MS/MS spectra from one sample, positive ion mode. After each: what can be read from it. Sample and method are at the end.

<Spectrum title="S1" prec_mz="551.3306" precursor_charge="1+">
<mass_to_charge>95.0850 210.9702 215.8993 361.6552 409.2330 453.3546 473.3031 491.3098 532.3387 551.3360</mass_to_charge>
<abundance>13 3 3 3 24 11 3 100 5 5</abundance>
<assignment>"C7H11+" "" "" "" "" "" "" "C30H44NaO4+ (loss of C2H4O2)" "" "C32H48NaO6+ precursor"</assignment>
</Spectrum>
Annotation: Ion C32H48NaO6+, likely [M+Na]+ of C32H48O6; structure open. (p = 0.93). RT 5.1 min.

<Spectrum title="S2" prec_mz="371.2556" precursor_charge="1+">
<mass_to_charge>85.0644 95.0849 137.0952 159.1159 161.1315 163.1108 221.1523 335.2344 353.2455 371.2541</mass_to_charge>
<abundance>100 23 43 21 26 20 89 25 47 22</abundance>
<assignment>"C5H9O+" "C7H11+" "C9H13O+" "C12H15+" "C12H17+" "C11H15O+" "C14H21O2+ (loss of C10H14O)" "C24H31O+ (loss of 2 H2O)" "C24H33O2+ (loss of H2O)" "C24H35O3+ precursor"</assignment>
</Spectrum>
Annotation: Ion C24H35O3+, likely [M+H]+ of C24H34O3; structure open. Class: Steroids and steroid derivatives. (p = 0.80). RT 5.3 min.
Candidates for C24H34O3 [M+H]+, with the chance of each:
CC(=O)C1CCC2(C)C3CC=C4C(CCC(=O)C4(C)C)C3(C)C(=O)CC12C (in silico) (0.12)
not listed (0.88)

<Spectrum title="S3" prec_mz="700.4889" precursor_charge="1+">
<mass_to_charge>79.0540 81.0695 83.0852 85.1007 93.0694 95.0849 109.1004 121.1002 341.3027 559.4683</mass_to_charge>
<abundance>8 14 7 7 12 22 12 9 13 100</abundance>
<assignment>"C6H7+" "C6H9+" "C6H11+" "C6H13+" "C7H9+" "C7H11+" "C8H13+" "C9H13+" "C21H41O3+" "C36H63O4+ (loss of C2H8NO4P)"</assignment>
</Spectrum>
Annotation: Lipid: PE 33:3 (C38H70NO8P, [M+H]+). Sum composition; the individual chains are not resolved. RT 5.3 min.

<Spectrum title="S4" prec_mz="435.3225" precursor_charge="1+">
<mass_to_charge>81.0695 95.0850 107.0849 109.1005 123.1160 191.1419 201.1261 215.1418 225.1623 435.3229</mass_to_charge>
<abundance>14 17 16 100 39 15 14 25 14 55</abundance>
<assignment>"C6H9+" "C7H11+" "C8H11+" "C8H13+" "C9H15+" "C13H19O+" "C14H17O+" "C15H19O+" "C17H21+" "C30H43O2+ precursor"</assignment>
</Spectrum>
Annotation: Ion formula C30H43O2+; adduct and structure open. (p = 1.00). RT 5.6 min.

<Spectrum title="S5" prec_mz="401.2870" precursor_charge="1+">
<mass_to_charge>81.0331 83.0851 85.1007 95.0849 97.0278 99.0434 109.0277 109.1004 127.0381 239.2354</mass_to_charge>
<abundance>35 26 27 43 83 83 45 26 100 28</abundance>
<assignment>"C5H5O+" "C6H11+" "C6H13+" "C7H11+" "C5H5O2+" "C5H7O2+" "C6H5O2+" "C8H13+" "C6H7O3+" "C16H31O+ (loss of C6H10O5)"</assignment>
</Spectrum>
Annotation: Ion formula C22H41O6+; adduct and structure open. (p = 1.00). RT 5.4 min.

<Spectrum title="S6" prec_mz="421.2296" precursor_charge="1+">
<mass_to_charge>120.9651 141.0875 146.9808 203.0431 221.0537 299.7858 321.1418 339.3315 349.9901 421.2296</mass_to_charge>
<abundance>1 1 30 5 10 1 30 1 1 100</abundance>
<assignment>"" "C6H14NaO2+" "C2H5NaO4P+" "C6H13NaO4P+" "C6H15NaO5P+" "" "C12H27NaO6P+ (loss of C6H12O)" "" "" "C18H39NaO7P+ precursor"</assignment>
</Spectrum>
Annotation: Ion C18H39NaO7P+, likely [M+Na]+ of C18H39O7P; structure open. Class: Organic phosphoric acids and derivatives. (p = 1.00). RT 5.2 min.
Candidates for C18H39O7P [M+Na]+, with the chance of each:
Tri(butoxyethyl)phosphate, CCCCOCCOP(=O)(OCCOCCCC)OCCOCCCC (0.17)
not listed (0.83)

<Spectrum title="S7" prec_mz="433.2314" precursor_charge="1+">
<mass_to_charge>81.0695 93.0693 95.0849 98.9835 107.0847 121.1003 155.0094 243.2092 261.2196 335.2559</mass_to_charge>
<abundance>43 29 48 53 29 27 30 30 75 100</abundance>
<assignment>"C6H9+" "C7H9+" "C7H11+" "H4O4P+" "C8H11+" "C9H13+" "C3H8O5P+" "C18H27+ (loss of C3H11O7P)" "C18H29O+ (loss of C3H9O6P)" "C21H35O3+ (loss of H3PO4)"</assignment>
</Spectrum>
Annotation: Ion formula C21H38O7P+; adduct and structure open. Class: Glycerophospholipids. (p = 1.00). RT 5.2 min.

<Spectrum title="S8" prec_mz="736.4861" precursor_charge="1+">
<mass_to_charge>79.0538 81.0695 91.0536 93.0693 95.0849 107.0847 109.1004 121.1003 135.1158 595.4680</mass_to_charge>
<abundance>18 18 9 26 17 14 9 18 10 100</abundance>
<assignment>"C6H7+" "C6H9+" "C7H7+" "C7H9+" "C7H11+" "C8H11+" "C8H13+" "C9H13+" "C10H15+" "C39H63O4+ (loss of C2H8NO4P)"</assignment>
</Spectrum>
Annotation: phosphatidylethanolamine; PE 36:6; C41H70NO8P; [M+H]+. RT 5.7 min.

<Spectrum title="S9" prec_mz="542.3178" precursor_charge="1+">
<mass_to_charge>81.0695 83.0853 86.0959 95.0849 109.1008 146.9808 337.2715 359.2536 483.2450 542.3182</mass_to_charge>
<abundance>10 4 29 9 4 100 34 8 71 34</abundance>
<assignment>"C6H9+" "C6H11+" "C5H12N+" "C7H11+" "" "C2H5NaO4P+" "C21H37O3+" "C21H36NaO3+ (loss of C5H14NO4P)" "C23H41NaO7P+ (loss of C3H9N)" "C26H50NNaO7P+ precursor"</assignment>
</Spectrum>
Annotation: Ion C26H50NNaO7P+, likely [M+Na]+ of C26H50NO7P; structure open. Class: Glycerophospholipids. (p = 0.98). RT 5.2 min.

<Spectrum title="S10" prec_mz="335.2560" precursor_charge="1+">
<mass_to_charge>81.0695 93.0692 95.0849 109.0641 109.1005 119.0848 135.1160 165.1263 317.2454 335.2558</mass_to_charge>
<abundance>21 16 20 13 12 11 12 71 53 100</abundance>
<assignment>"C6H9+" "C7H9+" "C7H11+" "C7H9O+" "C8H13+" "C9H11+" "C10H15+" "C11H17O+ (loss of C10H18O2)" "C21H33O2+ (loss of H2O)" "C21H35O3+ precursor"</assignment>
</Spectrum>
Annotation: Ion formula C21H35O3+; adduct and structure open. (p = 0.99) Co-elutes with S7, which gives this ion as a fragment: possibly formed in the source. RT 5.2 min.

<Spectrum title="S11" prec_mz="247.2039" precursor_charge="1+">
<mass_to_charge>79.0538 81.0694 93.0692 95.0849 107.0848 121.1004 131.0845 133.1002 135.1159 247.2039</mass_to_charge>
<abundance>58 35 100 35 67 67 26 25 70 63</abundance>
<assignment>"C6H7+ (loss of C11H20O)" "C6H9+ (loss of C11H18O)" "C7H9+ (loss of C10H18O)" "C7H11+ (loss of C10H16O)" "C8H11+ (loss of C9H16O)" "C9H13+ (loss of C8H14O)" "C10H11+ (loss of C7H16O)" "C10H13+ (loss of C7H14O)" "C10H15+ (loss of C7H12O)" "C17H27O+ precursor"</assignment>
</Spectrum>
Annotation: Ion formula C17H27O+; adduct and structure open. (p = 1.00). RT 5.1 min.

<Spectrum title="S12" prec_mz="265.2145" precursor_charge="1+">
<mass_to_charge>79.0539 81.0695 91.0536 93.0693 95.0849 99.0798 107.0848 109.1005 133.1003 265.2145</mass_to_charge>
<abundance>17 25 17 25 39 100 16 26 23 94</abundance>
<assignment>"C6H7+ (loss of C11H22O2)" "C6H9+ (loss of C11H20O2)" "C7H7+ (loss of C10H22O2)" "C7H9+ (loss of C10H20O2)" "C7H11+ (loss of C10H18O2)" "C6H11O+ (loss of C11H18O)" "C8H11+ (loss of C9H18O2)" "C8H13+ (loss of C9H16O2)" "C10H13+ (loss of C7H16O2)" "C17H29O2+ precursor"</assignment>
</Spectrum>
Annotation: Ion formula C17H29O2+; adduct and structure open. (p = 1.00). RT 5.3 min.

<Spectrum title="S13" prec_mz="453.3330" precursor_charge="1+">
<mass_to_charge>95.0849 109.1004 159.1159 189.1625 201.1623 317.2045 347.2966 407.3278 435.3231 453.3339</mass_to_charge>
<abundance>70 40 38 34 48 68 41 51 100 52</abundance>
<assignment>"C7H11+" "C8H13+" "C12H15+" "C14H21+" "C15H21+" "" "" "C29H43O+ (loss of CH2O2)" "C30H43O2+ (loss of H2O)" "C30H45O3+ precursor"</assignment>
</Spectrum>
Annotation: Ion formula C30H45O3+; adduct and structure open. (p = 1.00). RT 5.5 min.

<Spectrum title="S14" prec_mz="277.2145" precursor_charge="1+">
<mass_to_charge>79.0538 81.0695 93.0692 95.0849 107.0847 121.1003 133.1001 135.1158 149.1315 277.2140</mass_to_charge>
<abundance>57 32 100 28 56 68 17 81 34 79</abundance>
<assignment>"C6H7+ (loss of C12H22O2)" "C6H9+ (loss of C12H20O2)" "C7H9+ (loss of C11H20O2)" "C7H11+ (loss of C11H18O2)" "C8H11+ (loss of C10H18O2)" "C9H13+ (loss of C9H16O2)" "C10H13+ (loss of C8H16O2)" "C10H15+ (loss of C8H14O2)" "C11H17+ (loss of C7H12O2)" "C18H29O2+ precursor"</assignment>
</Spectrum>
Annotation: Ion formula C18H29O2+; adduct and structure open. (p = 1.00). RT 5.0 min.

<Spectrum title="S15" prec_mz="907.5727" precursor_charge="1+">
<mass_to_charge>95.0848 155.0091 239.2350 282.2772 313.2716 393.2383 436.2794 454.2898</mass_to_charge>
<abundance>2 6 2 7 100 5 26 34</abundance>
<assignment>"" "C3H8O5P+" "" "C18H36NO+" "C19H37O3+" "" "C21H43NO6P+" "C21H45NO7P+"</assignment>
</Spectrum>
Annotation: Ion formula C42H89N2O14P2+; adduct and structure open. Class: Glycerophospholipids. (p = 0.99). RT 5.2 min.

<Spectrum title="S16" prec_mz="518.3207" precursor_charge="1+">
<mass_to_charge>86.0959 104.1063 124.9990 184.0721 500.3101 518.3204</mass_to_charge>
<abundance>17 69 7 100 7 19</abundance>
<assignment>"C5H12N+" "C5H14NO+" "C2H6O4P+" "C5H15NO4P+" "C26H47NO6P+ (loss of H2O)" "C26H49NO7P+ precursor"</assignment>
</Spectrum>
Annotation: Fragments are those of a lysophosphatidylcholine. Mass fits LPC 18:3, C26H48NO7P, as [M+H]+. The chain is known only by its carbons and double bonds. RT 5.1 min.

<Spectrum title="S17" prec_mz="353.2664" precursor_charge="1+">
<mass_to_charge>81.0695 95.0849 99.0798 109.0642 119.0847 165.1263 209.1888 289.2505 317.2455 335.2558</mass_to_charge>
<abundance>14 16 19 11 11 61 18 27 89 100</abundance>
<assignment>"C6H9+" "C7H11+" "C6H11O+" "C7H9O+" "C9H11+" "C11H17O+ (loss of C10H20O3)" "C14H25O+ (loss of C7H12O3)" "C20H33O+ (loss of CH2O2 + H2O)" "C21H33O2+ (loss of 2 H2O)" "C21H35O3+ (loss of H2O)"</assignment>
</Spectrum>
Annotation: Ion C21H37O4+, likely [M+H]+ of C21H36O4; structure open. (p = 0.90). RT 5.2 min.

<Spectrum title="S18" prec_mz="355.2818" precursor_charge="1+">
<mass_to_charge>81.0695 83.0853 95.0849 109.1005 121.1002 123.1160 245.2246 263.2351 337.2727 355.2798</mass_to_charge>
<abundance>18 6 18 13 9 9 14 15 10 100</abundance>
<assignment>"C6H9+" "C6H11+" "C7H11+" "C8H13+" "C9H13+" "C9H15+" "C18H29+ (loss of C3H10O4)" "C18H31O+ (loss of C3H8O3)" "C21H37O3+ (loss of H2O)" "C21H39O4+ precursor"</assignment>
</Spectrum>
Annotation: Lipid MG 18:2 (C21H38O4, [M+H]+), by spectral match. Compound class: monoacylglycerol. RT 5.5 min.

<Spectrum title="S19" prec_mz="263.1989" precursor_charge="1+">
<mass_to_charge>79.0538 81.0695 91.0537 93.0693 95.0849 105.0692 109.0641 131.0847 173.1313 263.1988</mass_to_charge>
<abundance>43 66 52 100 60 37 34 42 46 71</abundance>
<assignment>"C6H7+ (loss of C11H20O2)" "C6H9+ (loss of C11H18O2)" "C7H7+ (loss of C10H20O2)" "C7H9+ (loss of C10H18O2)" "C7H11+ (loss of C10H16O2)" "C8H9+ (loss of C9H18O2)" "C7H9O+ (loss of C10H18O)" "C10H11+ (loss of C7H16O2)" "C13H17+ (loss of C4H10O2)" "C17H27O2+ precursor"</assignment>
</Spectrum>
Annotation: Ion formula C17H27O2+; adduct and structure open. (p = 1.00). RT 5.1 min.
Candidates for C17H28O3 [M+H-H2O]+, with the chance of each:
5-Pentyl-2-furanoctanoic acid, CCCCCc1ccc(CCCCCCCC(=O)O)o1 (0.10)
not listed (0.90)

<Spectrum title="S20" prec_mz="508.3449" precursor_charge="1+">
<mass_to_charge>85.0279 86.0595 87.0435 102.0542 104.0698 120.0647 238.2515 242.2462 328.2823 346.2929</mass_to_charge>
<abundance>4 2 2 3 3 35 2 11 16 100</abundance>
<assignment>"" "" "" "" "" "C4H10NO3+" "" "C15H32NO+" "C19H38NO3+ (loss of C6H12O6)" "C19H40NO4+ (loss of C6H10O5)"</assignment>
</Spectrum>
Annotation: C25H50NO9+ fits the precursor and fragments; [M+H]+ of C25H49NO9. Structure not assigned. RT 4.9 min.

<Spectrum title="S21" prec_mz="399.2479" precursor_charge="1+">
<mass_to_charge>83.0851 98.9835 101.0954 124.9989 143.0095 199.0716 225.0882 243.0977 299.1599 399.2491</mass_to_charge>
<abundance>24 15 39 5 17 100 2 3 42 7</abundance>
<assignment>"C6H11+" "H4O4P+" "C6H13O+ (*CCOCCCC)" "C2H6O4P+" "C2H8O5P+" "C6H16O5P+" "" "C8H20O6P+ (loss of C10H20O)" "C12H28O6P+ (*OP(=O)(OCCOCCCC)OCCOCCCC)" "C18H40O7P+ precursor"</assignment>
</Spectrum>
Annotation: Putatively Tri(butoxyethyl)phosphate (C18H39O7P, [M+H]+): CCCCOCCOP(=O)(OCCOCCCC)OCCOCCCC. Class: Organic phosphoric acids and derivatives. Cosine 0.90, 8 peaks. RT 5.2 min.

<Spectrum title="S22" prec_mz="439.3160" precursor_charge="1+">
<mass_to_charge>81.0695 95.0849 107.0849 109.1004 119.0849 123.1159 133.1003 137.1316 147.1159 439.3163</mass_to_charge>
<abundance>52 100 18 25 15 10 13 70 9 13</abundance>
<assignment>"C6H9+" "C7H11+" "C8H11+" "C8H13+" "C9H11+" "C9H15+" "C10H13+" "C10H17+" "C11H15+" "C29H43O3+ precursor"</assignment>
</Spectrum>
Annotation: Ion formula C29H43O3+; adduct and structure open. (p = 0.99). RT 5.6 min.

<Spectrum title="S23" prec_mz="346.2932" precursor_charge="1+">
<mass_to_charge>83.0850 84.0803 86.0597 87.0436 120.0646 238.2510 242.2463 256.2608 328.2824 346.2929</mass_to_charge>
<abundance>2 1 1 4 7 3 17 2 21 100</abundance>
<assignment>"C6H11+" "C5H10N+" "C4H8NO+" "C4H7O2+" "C4H10NO3+" "C16H32N+ (loss of C3H8O4)" "C15H32NO+ (loss of C4H8O3)" "C16H34NO+ (loss of C3H6O3)" "C19H38NO3+ (loss of H2O)" "C19H40NO4+ precursor"</assignment>
</Spectrum>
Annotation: Ion formula C19H40NO4+; adduct and structure open. (p = 0.96). RT 5.2 min.

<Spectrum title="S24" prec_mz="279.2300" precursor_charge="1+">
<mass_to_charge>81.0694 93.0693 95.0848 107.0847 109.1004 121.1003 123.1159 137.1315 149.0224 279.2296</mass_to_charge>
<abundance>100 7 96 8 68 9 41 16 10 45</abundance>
<assignment>"C6H9+ (loss of C12H22O2)" "C7H9+ (loss of C11H22O2)" "C7H11+ (loss of C11H20O2)" "C8H11+ (loss of C10H20O2)" "C8H13+ (loss of C10H18O2)" "C9H13+ (loss of C9H18O2)" "C9H15+ (loss of C9H16O2)" "C10H17+ (loss of C8H14O2)" "" "C18H31O2+ precursor"</assignment>
</Spectrum>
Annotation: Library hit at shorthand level: FA 18:3 | C18H30O2 | [M+H]+. Belongs to fatty acid. RT 5.4 min.

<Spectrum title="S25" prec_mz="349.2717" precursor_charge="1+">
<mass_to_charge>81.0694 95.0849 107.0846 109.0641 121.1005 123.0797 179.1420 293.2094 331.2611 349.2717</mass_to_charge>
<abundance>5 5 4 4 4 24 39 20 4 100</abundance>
<assignment>"C6H9+" "C7H11+" "C8H11+" "C7H9O+" "C9H13+" "C8H11O+" "C12H19O+ (loss of C10H18O2)" "C18H29O3+ (loss of C4H8)" "C22H35O2+ (loss of H2O)" "C22H37O3+ precursor"</assignment>
</Spectrum>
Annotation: Ion formula C22H37O3+; adduct and structure open. (p = 0.99). RT 5.3 min.

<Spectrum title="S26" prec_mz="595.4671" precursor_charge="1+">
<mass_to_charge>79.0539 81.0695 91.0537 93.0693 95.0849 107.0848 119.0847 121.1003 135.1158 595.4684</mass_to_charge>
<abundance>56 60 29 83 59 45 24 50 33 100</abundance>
<assignment>"C6H7+" "C6H9+" "C7H7+" "C7H9+" "C7H11+" "C8H11+" "C9H11+" "C9H13+" "C10H15+" "C39H63O4+ precursor"</assignment>
</Spectrum>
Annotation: Ion formula C39H63O4+; adduct and structure open. Class: Glycerolipids. (p = 1.00). RT 5.6 min.

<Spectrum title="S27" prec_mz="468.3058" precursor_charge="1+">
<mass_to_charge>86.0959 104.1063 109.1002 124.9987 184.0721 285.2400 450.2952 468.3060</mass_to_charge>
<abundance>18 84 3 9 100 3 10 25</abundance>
<assignment>"C5H12N+" "C5H14NO+" "" "C2H6O4P+" "C5H15NO4P+" "" "C22H45NO6P+ (loss of H2O)" "C22H47NO7P+ precursor"</assignment>
</Spectrum>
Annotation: LPC 14:0, C22H46NO7P, [M+H]+; lysophosphatidylcholine by its class-specific fragments. RT 5.0 min.

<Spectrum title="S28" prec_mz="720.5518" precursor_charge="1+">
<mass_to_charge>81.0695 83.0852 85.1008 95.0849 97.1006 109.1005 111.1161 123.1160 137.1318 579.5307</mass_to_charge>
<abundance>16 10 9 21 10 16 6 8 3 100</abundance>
<assignment>"C6H9+" "C6H11+" "C6H13+" "C7H11+" "C7H13+" "C8H13+" "C8H15+" "C9H15+" "" "C37H71O4+ (loss of C2H8NO4P)"</assignment>
</Spectrum>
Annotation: Lipid: PE 34:0 (C39H78NO8P, [M+H]+). RT 5.4 min.

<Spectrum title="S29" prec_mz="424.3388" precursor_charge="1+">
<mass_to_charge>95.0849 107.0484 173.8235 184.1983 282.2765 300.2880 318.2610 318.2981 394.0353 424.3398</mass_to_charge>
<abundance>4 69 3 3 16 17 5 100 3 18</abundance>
<assignment>"" "C7H7O+" "" "" "C18H36NO+ (loss of C7H10O3)" "C18H38NO2+ (loss of C7H8O2)" "C17H36NO4+ (loss of C8H10)" "C18H40NO3+ (loss of C7H6O)" "" "C25H46NO4+ precursor"</assignment>
</Spectrum>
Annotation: Ion formula C25H46NO4+; adduct and structure open. (p = 1.00). RT 5.0 min.

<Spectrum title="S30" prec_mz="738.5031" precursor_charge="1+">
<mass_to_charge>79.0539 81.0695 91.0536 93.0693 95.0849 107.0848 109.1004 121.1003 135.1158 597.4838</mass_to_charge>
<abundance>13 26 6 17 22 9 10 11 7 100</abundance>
<assignment>"C6H7+" "C6H9+" "C7H7+" "C7H9+" "C7H11+" "C8H11+" "C8H13+" "C9H13+" "C10H15+" "C39H65O4+ (loss of C2H8NO4P)"</assignment>
</Spectrum>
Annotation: Level 3: PE 36:5 | C41H72NO8P | [M+H]+. RT 5.3 min.

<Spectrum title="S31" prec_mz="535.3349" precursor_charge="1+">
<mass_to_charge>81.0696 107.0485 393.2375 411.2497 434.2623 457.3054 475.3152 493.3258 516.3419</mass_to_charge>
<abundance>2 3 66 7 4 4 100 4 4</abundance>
<assignment>"" "" "C24H34NaO3+ (loss of C8H14O2)" "" "" "" "C30H44NaO3+ (loss of C2H4O2)" "C30H46NaO4+ (loss of C2H2O)" ""</assignment>
</Spectrum>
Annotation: Ion C32H48NaO5+, likely [M+Na]+ of C32H48O5; structure open. (p = 0.95). RT 5.3 min.

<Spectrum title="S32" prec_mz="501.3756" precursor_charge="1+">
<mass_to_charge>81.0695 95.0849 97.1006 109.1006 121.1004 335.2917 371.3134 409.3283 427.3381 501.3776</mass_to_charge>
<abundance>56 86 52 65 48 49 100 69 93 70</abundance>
<assignment>"C6H9+" "C7H11+" "C7H13+" "C8H13+" "C9H13+" "C22H39O2+ (loss of C6H14O5)" "C22H43O4+ (loss of C6H10O3)" "C25H45O4+ (loss of C3H8O3)" "C25H47O5+ (loss of C3H6O2)" "C28H53O7+ precursor"</assignment>
</Spectrum>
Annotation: Level 4: C28H52O7 | [M+H]+. RT 5.3 min.

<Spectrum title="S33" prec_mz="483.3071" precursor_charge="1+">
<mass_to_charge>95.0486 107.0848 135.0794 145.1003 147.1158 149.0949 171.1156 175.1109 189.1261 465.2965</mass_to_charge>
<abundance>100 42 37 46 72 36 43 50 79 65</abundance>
<assignment>"C6H7O+" "C8H11+" "C9H11O+" "C11H13+" "C11H15+" "C10H13O+" "C13H15+" "C12H15O+" "C13H17O+" "C30H41O4+ (loss of H2O)"</assignment>
</Spectrum>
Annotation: Ion formula C30H43O5+; adduct and structure open. (p = 1.00). RT 5.1 min.

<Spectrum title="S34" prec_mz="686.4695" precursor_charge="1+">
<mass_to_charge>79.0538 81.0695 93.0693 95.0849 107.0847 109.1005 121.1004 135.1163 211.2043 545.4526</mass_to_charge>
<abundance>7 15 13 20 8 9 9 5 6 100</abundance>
<assignment>"C6H7+" "C6H9+" "C7H9+" "C7H11+" "C8H11+" "C8H13+" "C9H13+" "C10H15+" "C14H27O+" "C35H61O4+ (loss of C2H8NO4P)"</assignment>
</Spectrum>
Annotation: PE 32:3, C37H68NO8P, [M+H]+; phosphatidylethanolamine by its class-specific fragments. RT 5.2 min.

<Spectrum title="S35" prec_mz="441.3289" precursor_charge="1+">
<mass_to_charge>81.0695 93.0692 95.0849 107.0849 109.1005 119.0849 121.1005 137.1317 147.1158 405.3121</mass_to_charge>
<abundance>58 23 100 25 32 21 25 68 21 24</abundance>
<assignment>"C6H9+" "C7H9+" "C7H11+" "C8H11+" "C8H13+" "C9H11+" "C9H13+" "C10H17+" "C11H15+" ""</assignment>
</Spectrum>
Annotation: Formula only (level 4): C24H44N2O5, [M+H]+. RT 5.6 min.

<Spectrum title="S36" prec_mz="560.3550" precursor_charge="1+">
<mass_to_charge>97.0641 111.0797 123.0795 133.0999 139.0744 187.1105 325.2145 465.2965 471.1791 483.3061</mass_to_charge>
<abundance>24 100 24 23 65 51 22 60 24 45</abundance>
<assignment>"C6H9O+" "C7H11O+" "C8H11O+" "C10H13+" "C8H11O2+" "C13H15O+" "C22H29O2+" "C30H41O4+ (loss of C2H9NO3)" "" "C30H43O5+ (loss of C2H7NO2)"</assignment>
</Spectrum>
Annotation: Ion C32H50NO7+, likely [M+NH4]+ of C32H46O7; structure open. Class: Steroids and steroid derivatives. (p = 0.98). RT 4.9 min.
Candidates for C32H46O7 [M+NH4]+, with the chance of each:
CC(=O)OC(C)(C)C=CC(=O)C(C)(O)C1C(O)CC2(C)C3CC=C4C(C=C(O)CC4(C)C)C3(C)C(=O)CC12C (0.21)
CC(=O)OC(C)(C)C=CC(=O)C(C)(O)C1C(O)CC2(C)C3CC=C4C(C=C(O)C(=O)C4(C)C)C3(C)CCC12C (0.15)
16-deoxycucurbitacin B, CC(=O)OC(C)(C)C=CC(=O)C(C)(O)C1CCC2(C)C3CC=C4C(CC(O)C(=O)C4(C)C)C3(C)C(=O)CC12C (0.10)
not listed (0.54)

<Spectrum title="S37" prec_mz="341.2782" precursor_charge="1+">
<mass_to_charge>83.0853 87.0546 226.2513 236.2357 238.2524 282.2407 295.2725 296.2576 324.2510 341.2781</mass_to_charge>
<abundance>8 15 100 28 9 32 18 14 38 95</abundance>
<assignment>"C6H11+" "C3H7N2O+" "C15H32N+ (loss of C4H5NO3)" "C16H30N+ (loss of C3H7NO3)" "C16H32N+ (loss of C3H5NO3)" "C17H32NO2+ (loss of C2H5NO)" "C18H35N2O+ (loss of CH2O2)" "C18H34NO2+ (loss of CH3NO)" "C19H34NO3+ (loss of NH3)" "C19H37N2O3+ precursor"</assignment>
</Spectrum>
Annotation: Ion C19H37N2O3+, likely [M+H]+ of C19H36N2O3; structure open. Class: Carboxylic acids and derivatives. (p = 0.90). RT 5.0 min.
Candidates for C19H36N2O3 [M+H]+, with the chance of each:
CCCCCCC=CCCCCCCCNC(CC(N)=O)C(=O)O (in silico) (0.15)
not listed (0.85)

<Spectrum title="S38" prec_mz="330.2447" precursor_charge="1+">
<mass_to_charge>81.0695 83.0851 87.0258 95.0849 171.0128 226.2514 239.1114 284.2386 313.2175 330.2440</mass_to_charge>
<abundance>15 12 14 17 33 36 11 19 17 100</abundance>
<assignment>"C6H9+" "C6H11+" "C4H7S+" "C7H11+" "" "C15H32N+ (loss of C3H4O2S)" "" "C17H34NS+ (loss of CH2O2)" "C18H33O2S+ (loss of NH3)" "C18H36NO2S+ precursor"</assignment>
</Spectrum>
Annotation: Ion C18H36NO2S+, likely [M+H]+ of C18H35NO2S; structure open. Class: Carboxylic acids and derivatives. (p = 0.92). RT 5.4 min.
Candidates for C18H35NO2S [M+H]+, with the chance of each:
CCCCCCCCCCCCCCC1NC(C(=O)O)CS1 (in silico) (0.21)
not listed (0.79)

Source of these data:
Source: Cucumis melo
MS platform: Q Exactive
Study design: Melon seeds were treated with Bacillus subtilis or purified extracellular matrix components (TasA, fengycin) and the metabolome of the resulting radicles was profiled by untargeted LC-MS/MS. The design compares treated radicles with water-treated controls.
Preparation in this study: Radicles extracted with methanol; C18 UHPLC (Kinetex 50x2 mm) with water/acetonitrile + 0.1% formic acid gradient; Q-Exactive positive-mode data-dependent MS/MS.
Sample: treatment: TasA; material: seed radicle
Dataset: Bacterized roots 3 (missing samples)
